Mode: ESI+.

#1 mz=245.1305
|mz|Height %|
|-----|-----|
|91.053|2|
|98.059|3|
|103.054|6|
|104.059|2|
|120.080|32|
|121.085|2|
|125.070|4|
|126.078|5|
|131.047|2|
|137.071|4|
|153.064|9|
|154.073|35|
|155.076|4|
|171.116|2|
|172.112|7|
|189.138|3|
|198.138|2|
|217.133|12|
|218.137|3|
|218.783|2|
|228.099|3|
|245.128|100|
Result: Ion formula C14H17N2O2+; adduct and structure open. Class: Carboxylic acids and derivatives. (p = 1.00). Elutes at 214 s.
Peak formulas, by exact mass: 245.128 C14H17N2O2+ (precursor); 228.099 C14H14NO2+ loss of NH3; 217.133 C13H17N2O+ loss of CO; 189.138 C12H17N2+ loss of C2O2; 172.112 C12H14N+ loss of C2H3NO2; 171.116 C13H15+ loss of CH2N2O2; 153.064 C7H9N2O2+ loss of C7H8; 137.071 C7H9N2O+ loss of C7H8O; 125.070 C6H9N2O+ loss of C8H8O; 120.080 C8H10N+ loss of C6H7NO2; 103.054 C8H7+ loss of C6H10N2O2; 98.059 C5H8NO+ loss of C9H9NO; 91.053 C7H7+ loss of C7H10N2O2

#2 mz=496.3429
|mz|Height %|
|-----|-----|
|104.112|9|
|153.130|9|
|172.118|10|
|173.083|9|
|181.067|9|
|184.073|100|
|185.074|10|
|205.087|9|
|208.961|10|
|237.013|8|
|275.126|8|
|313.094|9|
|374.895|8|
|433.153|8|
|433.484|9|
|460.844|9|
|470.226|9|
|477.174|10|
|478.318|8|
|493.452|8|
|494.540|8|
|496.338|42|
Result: Ion formula C24H51NO7P+; adduct and structure open. Class: Glycerophospholipids. (p = 0.93). Elutes at 538 s.
Peak formulas, by exact mass: 496.338 C24H51NO7P+ (precursor); 275.126 C9H24O7P+; 205.087 C12H13O3+; 184.073 C5H15NO4P+

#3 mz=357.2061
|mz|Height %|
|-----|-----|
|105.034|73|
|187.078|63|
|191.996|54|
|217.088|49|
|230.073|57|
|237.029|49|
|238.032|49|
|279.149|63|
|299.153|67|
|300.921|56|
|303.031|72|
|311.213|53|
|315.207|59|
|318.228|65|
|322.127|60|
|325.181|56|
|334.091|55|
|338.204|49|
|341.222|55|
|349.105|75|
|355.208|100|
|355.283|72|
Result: Not annotated. Elutes at 504 s.

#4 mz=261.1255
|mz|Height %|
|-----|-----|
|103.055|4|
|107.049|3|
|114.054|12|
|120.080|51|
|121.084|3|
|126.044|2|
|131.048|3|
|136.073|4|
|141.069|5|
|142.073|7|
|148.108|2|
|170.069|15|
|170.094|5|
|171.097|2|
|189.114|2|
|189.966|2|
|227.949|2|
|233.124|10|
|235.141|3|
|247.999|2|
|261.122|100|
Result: C14H17N2O3+; most likely C14H16N2O3 as [M+H]+. No structure assigned. (p = 0.92). Elutes at 182 s.
Chance of each structure for C14H16N2O3 [M+H]+: cyclo(Phe-4-Hyp), O=C1C(Cc2ccccc2)N=C(O)C2CC(O)CN12 42%; cyclo(-L-Phe-D-6-Hyp), O=C1C(Cc2ccccc2)N=C(O)C2(O)CCCN12 3%; not listed 55%
Peak formulas, by exact mass: 261.122 C14H17N2O3+ (precursor); 141.069 C11H9+ loss of C3H8N2O3; 131.048 C9H7O+ loss of C5H10N2O2; 120.080 C8H10N+ loss of C6H7NO3; 114.054 C5H8NO2+ loss of C9H9NO; 107.049 C7H7O+ loss of C7H10N2O2; 103.055 C8H7+ loss of C6H10N2O3

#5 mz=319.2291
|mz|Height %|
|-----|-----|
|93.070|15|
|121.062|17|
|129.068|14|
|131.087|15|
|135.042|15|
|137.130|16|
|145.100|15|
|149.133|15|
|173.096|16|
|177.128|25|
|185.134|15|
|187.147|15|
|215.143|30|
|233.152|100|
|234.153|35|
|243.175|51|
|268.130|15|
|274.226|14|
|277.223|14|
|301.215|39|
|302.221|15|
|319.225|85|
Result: Ion formula C20H31O3+; adduct and structure open. (p = 0.98). Elutes at 485 s.
Peak formulas, by exact mass: 319.225 C20H31O3+ (precursor); 301.215 C20H29O2+ loss of H2O; 243.175 C17H23O+ loss of C3H8O2; 233.152 C15H21O2+ loss of C5H10O; 215.143 C15H19O+ loss of C5H12O2; 187.147 C14H19+ loss of C6H12O3; 185.134 C14H17+ loss of C6H14O3; 177.128 C12H17O+ loss of C8H14O2; 173.096 C12H13O+ loss of C8H18O2; 149.133 C11H17+ loss of C9H14O3; 145.100 C11H13+ loss of C9H18O3; 137.130 C10H17+ loss of C10H14O3; 135.042 C8H7O2+ loss of C12H24O; 131.087 C10H11+ loss of C10H20O3; 93.070 C7H9+

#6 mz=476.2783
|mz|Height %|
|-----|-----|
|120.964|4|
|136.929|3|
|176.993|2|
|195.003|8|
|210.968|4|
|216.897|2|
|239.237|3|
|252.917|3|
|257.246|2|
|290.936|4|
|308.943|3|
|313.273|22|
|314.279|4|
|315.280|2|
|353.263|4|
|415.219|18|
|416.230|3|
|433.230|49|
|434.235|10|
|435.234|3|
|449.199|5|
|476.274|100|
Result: [M+Na]+ of C21H44NO7P. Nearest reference: LPE 16:0; the fit is partial. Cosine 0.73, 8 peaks. Elutes at 544 s.
Peak formulas, by exact mass: 476.274 C21H44NNaO7P+ (precursor); 433.230 C19H39NaO7P+ loss of C2H5N; 415.219 C19H37NaO6P+ loss of C2H7NO; 353.263 C19H38NaO4+ loss of C2H6NO3P; 313.273 C19H37O3+ loss of C2H7NNaO4P

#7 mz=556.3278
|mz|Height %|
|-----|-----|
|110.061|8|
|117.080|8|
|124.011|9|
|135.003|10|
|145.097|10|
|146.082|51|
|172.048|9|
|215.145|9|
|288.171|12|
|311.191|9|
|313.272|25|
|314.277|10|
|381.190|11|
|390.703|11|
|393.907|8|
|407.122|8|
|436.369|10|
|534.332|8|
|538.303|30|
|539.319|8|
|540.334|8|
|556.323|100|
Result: Unknown. Elutes at 538 s.

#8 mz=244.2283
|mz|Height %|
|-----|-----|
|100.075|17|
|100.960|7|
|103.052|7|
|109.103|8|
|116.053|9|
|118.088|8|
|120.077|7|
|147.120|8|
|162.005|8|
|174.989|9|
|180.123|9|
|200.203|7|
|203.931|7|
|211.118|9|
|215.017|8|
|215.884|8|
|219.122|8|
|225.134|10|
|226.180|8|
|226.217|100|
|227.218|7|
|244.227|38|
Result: C14H30NO2+; most likely C14H29NO2 as [M+H]+. No structure assigned. (p = 0.91). Elutes at 367 s.
Chance of each structure for C14H29NO2 [M+H]+: CCCCCCC(O)CCCN1CCOCC1 (in silico) 5%; 3-dehydrotetradecasphinganine, CCCCCCCCCCCC(=O)C(N)CO 5%; 4-hydroxy-N-nonylpentanamide, CCCCCCCCCNC(=O)CCC(C)O 3%; not listed 87%
Peak formulas, by exact mass: 244.227 C14H30NO2+ (precursor); 226.217 C14H28NO+ loss of H2O; 200.203 C12H26NO+ loss of C2H4O; 109.103 C8H13+ loss of C6H17NO2; 100.075 C5H10NO+ loss of C9H20O

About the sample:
Sample origin: Fusobacterium nucleatum
MS platform: maXis
Material: biofilm extract
Data set: LCMS data from oral isolates during in vitro metabolism of sugar and lactate
